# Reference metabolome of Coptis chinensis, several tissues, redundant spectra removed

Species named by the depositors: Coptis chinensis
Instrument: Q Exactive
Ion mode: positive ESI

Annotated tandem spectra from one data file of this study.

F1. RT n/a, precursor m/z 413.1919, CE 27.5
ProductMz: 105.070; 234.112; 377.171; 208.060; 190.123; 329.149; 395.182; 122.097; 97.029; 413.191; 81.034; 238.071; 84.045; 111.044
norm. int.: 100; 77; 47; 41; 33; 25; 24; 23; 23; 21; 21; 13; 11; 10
ann: C8H9+; C13H16NO3+; C19H25N2O6+ (2 H2O lost); C10H10NO4+; C12H16NO+; C18H21N2O4+ (CH8O4 lost); C19H27N2O7+ (H2O lost); C8H12N+; C5H5O2+; C19H29N2O8+ (precursor); C5H5O+; C11H12NO5+; C4H6NO+; C6H7O2+
ID: Likely formula C19H28N2O8 ([M+H]+, ion C19H29N2O8+). Likely class: Carboxylic acids and derivatives. Confidence 1.00.

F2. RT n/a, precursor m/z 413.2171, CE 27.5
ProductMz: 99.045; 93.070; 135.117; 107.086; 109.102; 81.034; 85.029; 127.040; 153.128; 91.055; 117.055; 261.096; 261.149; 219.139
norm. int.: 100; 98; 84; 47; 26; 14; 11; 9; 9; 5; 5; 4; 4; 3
ann: C5H7O2+; C7H9+; C10H15+; C8H11+; C8H13+; C5H5O+; C4H5O2+; C6H7O3+; C10H17O+; C7H7+; C5H9O3+; -; -; -
ID: The ion is C21H33O8+. Confidence 0.91.

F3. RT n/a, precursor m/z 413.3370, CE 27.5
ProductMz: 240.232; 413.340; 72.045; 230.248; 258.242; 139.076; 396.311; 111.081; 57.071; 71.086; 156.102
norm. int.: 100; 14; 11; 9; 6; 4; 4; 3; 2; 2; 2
ann: C15H30NO+; C23H45N2O4+ (precursor); C3H6NO+; C14H32NO+; C15H32NO2+; -; -; -; -; -; -
ID: Formula C23H44N2O4 ([M+H]+), rings plus double bonds: 3. No structure assigned.

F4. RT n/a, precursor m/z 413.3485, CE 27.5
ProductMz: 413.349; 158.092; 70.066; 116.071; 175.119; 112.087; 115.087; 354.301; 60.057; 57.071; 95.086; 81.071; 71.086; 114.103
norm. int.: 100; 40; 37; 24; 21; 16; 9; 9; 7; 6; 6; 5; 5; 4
ann: C22H45N4O3+ (precursor); C6H12N3O2+; C4H8N+; C5H10NO2+; C6H15N4O2+; C5H10N3+; C5H11N2O+; C21H40NO3+ (CH5N3 lost); -; C4H9+; C7H11+; C6H9+; C5H11+; C5H12N3+
ID: [M+H]+ of C16:0 N-Acyl Arginine (C22H44N4O3); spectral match. CCCCCCCCCCCCCCCC(=O)NC(CCCN=C(N)N)C(=O)O Chain, branch and double-bond positions are not determined.

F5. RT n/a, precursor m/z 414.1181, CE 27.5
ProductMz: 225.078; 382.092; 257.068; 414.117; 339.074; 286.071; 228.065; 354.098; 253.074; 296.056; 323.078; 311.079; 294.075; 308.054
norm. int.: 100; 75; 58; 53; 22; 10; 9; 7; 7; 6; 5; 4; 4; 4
ann: C14H11NO2+•; C20H16NO7+ (CH4O lost); C14H11NO4+•; C21H20NO8+ (precursor); C18H13NO6+•; C15H12NO5+; C13H10NO3+; C19H16NO6+ (C2H4O2 lost); -; C16H10NO5+; -; -; -; -
ID: Best ion formula, uncertain: C21H20NO8+. Confidence 0.51.

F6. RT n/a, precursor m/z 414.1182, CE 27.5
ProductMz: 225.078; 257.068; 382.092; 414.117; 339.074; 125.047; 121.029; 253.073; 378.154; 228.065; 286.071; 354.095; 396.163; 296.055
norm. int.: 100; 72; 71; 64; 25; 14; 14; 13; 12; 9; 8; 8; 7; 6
ann: C14H11NO2+•; C14H11NO4+•; C20H16NO7+ (CH4O lost); C21H20NO8+ (precursor); C18H13NO6+•; C6H7NO2+•; C7H5O2+; C15H11NO3+•; -; C13H10NO3+; C15H12NO5+; -; -; C16H10NO5+
ID: Best ion formula, uncertain: C21H20NO8+. Confidence 0.51.

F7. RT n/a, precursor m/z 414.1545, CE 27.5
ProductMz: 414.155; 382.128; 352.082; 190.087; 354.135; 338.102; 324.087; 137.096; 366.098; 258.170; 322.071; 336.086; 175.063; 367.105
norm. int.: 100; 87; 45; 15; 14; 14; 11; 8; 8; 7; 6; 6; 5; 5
ann: C22H24NO7+ (precursor); C21H20NO6+ (CH4O lost); C19H14NO6+ (C3H10O lost); C11H12NO2+; C20H20NO5+ (C2H4O2 lost); C19H16NO5+ (C3H8O2 lost); C18H14NO5+ (C4H10O2 lost); C9H13O+; C20H16NO6+ (C2H8O lost); -; -; C19H14NO5+ (C3H10O2 lost); -; -
ID: Likely formula C22H23NO7 ([M+H]+, ion C22H24NO7+). Confidence 0.90.

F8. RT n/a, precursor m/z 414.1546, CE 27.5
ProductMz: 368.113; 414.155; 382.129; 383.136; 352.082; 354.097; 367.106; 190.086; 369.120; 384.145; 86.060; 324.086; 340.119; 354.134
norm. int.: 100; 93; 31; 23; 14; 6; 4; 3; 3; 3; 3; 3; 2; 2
ann: C20H18NO6+ (C2H6O lost); C22H24NO7+ (precursor); C21H20NO6+ (CH4O lost); C21H21NO6+•; C19H14NO6+ (C3H10O lost); C19H16NO6+ (C3H8O lost); -; -; -; -; -; -; -; -
ID: Best ion formula, uncertain: C22H24NO7+. Confidence 0.86.

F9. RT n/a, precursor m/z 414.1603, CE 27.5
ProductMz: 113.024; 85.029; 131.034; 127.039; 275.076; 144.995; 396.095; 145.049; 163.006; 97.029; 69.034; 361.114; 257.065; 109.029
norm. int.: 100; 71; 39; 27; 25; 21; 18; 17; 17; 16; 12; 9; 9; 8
ann: C5H5O3+; C4H5O2+; C5H7O4+; C6H7O3+; -; -; -; C6H9O4+; -; C5H5O2+; C4H5O+; C15H21O10+ (2 H2O + NH3 lost); -; C6H5O2+
ID: Likely formula C15H24O12 ([M+NH4]+, ion C15H28NO12+). Confidence 0.99.

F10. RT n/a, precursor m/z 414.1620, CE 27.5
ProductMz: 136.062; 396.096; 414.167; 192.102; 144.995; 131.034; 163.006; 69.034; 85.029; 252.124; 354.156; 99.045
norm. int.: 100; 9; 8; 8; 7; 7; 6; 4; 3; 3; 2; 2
ann: C5H6N5+; -; C16H24N5O8+ (precursor); C11H14NO2+; -; C5H7O4+; -; -; -; -; -; -
ID: Likely formula C16H23N5O8 ([M+H]+, ion C16H24N5O8+). Likely class: Purine nucleosides. Confidence 0.94.

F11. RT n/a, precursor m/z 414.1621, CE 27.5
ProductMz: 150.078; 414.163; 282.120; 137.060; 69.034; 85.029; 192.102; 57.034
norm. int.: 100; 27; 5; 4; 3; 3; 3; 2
ann: C6H8N5+; C16H24N5O8+ (precursor); C11H16N5O4+; -; -; -; -; -
ID: Likely formula C16H23N5O8 ([M+H]+, ion C16H24N5O8+). Likely class: Purine nucleosides. Confidence 0.90.
Ranked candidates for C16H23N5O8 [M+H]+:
19% CNc1ncnc2c1ncn2C1OC(COC2OC(CO)C(O)C2O)C(O)C1O
12% CNc1ncnc2c1ncn2C1OC(COC2OCC(O)C(O)C2O)C(O)C1O (in silico)
69% something else

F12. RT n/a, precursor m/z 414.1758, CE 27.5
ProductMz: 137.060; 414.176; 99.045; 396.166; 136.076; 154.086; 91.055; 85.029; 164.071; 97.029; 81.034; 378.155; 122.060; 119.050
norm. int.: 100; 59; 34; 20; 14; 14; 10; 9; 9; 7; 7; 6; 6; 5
ann: C8H9O2+; C19H28NO9+ (precursor); C5H7O2+; C19H26NO8+ (H2O lost); C8H10NO+; C8H12NO2+; C7H7+; C4H5O2+; C9H10NO2+; C5H5O2+; C5H5O+; C19H24NO7+ (2 H2O lost); C7H8NO+; C8H7O+
ID: Best ion formula, uncertain: C19H28NO9+. Confidence 0.82.

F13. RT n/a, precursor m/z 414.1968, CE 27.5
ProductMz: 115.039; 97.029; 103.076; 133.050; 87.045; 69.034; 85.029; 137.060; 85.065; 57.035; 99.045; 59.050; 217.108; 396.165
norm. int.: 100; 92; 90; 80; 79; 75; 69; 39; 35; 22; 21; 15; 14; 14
ann: C5H7O3+; C5H5O2+; C5H11O2+; C5H9O4+; C4H7O2+; C4H5O+; C4H5O2+; -; -; -; -; C3H7O+; C10H17O5+; -
ID: Level 3: related to the [M+NH4]+ ion of a known compound, CC(C)=CCc1cc(OC2OC(COC3OCC(O)(CO)C3O)C(O)C(O)C2O)ccc1O, with -C6H4 (-76.0313 Da). Ion C16H32NO11+, neutral C16H28O11. Treat the relationship as a lead only.

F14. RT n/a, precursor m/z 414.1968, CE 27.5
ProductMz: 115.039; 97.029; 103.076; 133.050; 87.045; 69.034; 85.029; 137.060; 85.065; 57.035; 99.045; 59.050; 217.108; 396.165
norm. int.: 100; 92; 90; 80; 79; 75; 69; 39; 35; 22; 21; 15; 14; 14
ann: C5H7O3+; C5H5O2+; C5H11O2+; C5H9O4+; C4H7O2+; C4H5O+; C4H5O2+; -; -; -; -; C3H7O+; C10H17O5+; -
ID: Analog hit: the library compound | CC(C)=CCc1cc(OC2OC(COC3OCC(O)(CO)C3O)C(O)C(O)C2O)ccc1O | [M+NH4]+ | delta -76.0313 | -C6H4. Ion C16H32NO11+, neutral C16H28O11. The scaffold is a hypothesis.

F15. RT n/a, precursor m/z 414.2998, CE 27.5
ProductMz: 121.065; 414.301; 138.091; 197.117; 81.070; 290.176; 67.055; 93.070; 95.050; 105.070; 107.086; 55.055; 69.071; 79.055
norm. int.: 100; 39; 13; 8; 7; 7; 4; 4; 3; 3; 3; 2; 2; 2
ann: C8H9O+; C26H40NO3+ (precursor); C8H12NO+; -; C6H9+; -; C5H7+; C7H9+; C6H7O+; C8H9+; C8H11+; C4H7+; C5H9+; C6H7+
ID: Level 3: related to FA 18:3 amide of tyramine, with +O (+15.9949 Da). Likely C26H39NO3, observed as [M+H]+. Reads as an extra oxygen (hydroxylated or oxidized form). The formula is firmer than the structure.

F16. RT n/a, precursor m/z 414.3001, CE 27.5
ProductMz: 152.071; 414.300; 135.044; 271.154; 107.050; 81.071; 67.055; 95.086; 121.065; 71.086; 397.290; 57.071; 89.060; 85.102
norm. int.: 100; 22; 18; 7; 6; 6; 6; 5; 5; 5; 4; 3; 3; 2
ann: C8H10NO2+; C26H40NO3+ (precursor); C8H7O2+; -; C7H7O+; C6H9+; C5H7+; C7H11+; C8H9O+; C5H11+; -; -; -; -
ID: The ion is C26H40NO3+. Confidence 0.98.

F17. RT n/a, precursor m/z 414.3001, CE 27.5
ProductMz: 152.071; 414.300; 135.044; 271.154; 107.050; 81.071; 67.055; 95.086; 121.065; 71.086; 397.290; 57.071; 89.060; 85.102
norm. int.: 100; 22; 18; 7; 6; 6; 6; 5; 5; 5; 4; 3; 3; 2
ann: C8H10NO2+; C26H40NO3+ (precursor); C8H7O2+; -; C7H7O+; C6H9+; C5H7+; C7H11+; C8H9O+; C5H11+; -; -; -; -
ID: The ion is C26H40NO3+. Confidence 0.98.

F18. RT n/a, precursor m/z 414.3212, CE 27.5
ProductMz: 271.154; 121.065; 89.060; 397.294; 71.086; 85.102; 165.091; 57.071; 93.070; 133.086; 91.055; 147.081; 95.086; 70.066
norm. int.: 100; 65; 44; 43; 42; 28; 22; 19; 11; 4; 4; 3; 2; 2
ann: C14H23O5+; C8H9O+; -; C23H41O5+ (NH3 lost); C5H11+; C6H13+; C10H13O2+; C4H9+; C7H9+; -; -; -; -; -
ID: The ion is C23H44NO5+. Confidence 1.00.

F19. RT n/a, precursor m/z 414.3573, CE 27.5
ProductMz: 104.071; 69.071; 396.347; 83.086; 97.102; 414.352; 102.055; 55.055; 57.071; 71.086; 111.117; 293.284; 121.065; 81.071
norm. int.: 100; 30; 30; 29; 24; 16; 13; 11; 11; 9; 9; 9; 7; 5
ann: C4H10NO2+; C5H9+; C24H46NO3+ (H2O lost); C6H11+; C7H13+; -; C4H8NO2+; C4H7+; C4H9+; C5H11+; C8H15+; C20H37O+; C8H9O+; C6H9+
ID: The ion is C24H48NO4+. Likely class: Carboxylic acids and derivatives. Confidence 1.00.

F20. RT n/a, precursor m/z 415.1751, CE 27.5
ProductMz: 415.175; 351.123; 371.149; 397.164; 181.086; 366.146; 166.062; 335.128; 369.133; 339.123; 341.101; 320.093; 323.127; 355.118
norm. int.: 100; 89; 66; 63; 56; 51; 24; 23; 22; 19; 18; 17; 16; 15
ann: C23H27O7+ (precursor); C21H19O5+ (C2H8O2 lost); C21H23O6+ (C2H4O lost); C23H25O6+ (H2O lost); C10H13O3+; C22H22O5+•; C9H10O3+•; C21H19O4+ (C2H8O3 lost); C21H21O6+ (C2H6O lost); C20H19O5+ (C3H8O2 lost); C19H17O6+ (C4H10O lost); -; C20H19O4+ (C3H8O3 lost); C20H19O6+ (C3H8O lost)
ID: The ion is C23H27O7+. Confidence 0.99.
